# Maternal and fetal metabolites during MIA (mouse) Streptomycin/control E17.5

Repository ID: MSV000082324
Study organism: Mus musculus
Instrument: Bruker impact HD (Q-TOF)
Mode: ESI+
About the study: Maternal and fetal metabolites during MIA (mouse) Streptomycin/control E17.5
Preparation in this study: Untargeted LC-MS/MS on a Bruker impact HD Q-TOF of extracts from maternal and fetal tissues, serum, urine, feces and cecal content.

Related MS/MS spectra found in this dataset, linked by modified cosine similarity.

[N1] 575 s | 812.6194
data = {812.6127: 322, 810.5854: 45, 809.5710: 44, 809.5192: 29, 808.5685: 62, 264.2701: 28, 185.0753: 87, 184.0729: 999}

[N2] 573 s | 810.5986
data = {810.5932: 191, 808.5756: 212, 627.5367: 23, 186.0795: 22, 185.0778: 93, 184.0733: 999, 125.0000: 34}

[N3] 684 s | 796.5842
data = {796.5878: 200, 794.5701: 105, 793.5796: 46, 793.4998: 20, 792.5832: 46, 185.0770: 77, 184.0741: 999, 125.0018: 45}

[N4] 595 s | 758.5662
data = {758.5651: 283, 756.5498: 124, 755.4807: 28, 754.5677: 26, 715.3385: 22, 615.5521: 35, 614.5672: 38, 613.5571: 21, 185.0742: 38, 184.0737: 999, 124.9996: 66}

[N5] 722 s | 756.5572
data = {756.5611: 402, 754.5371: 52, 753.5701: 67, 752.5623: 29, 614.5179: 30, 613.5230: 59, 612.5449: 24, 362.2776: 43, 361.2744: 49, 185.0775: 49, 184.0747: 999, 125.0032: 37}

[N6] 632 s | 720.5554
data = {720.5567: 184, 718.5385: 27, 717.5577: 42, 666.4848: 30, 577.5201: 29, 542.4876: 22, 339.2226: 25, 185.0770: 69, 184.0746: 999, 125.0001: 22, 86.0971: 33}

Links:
N2 = N3 +CH2 (14.0143)
N1 = N2 +H2 (2.0208)
N3 = N6 +C6H4 (76.0289)
N3 = N5 +C3H4 (40.0270)
N3 = N4 +C3H2 (38.0180)

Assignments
N2: PC 38:4, C46H84NO8P, [M+H]+; phosphatidylcholine by its class-specific fragments. Only the total of carbons and double bonds is known.
N3: The ion is C45H83NO8P+. Class: Glycerophospholipids.
N1: Level 3: PC 38:3 | C46H86NO8P | [M+H]+. Sum composition; the individual chains are not resolved.
N6: Lipid: PC 31:0 (C39H78NO8P, [M+H]+).
N5: phosphatidylcholine; PC 34:3; C42H78NO8P; [M+H]+.
N4: [M+H]+ of PC 34:2, C42H80NO8P (rule-based lipid annotation). Only the total of carbons and double bonds is known.
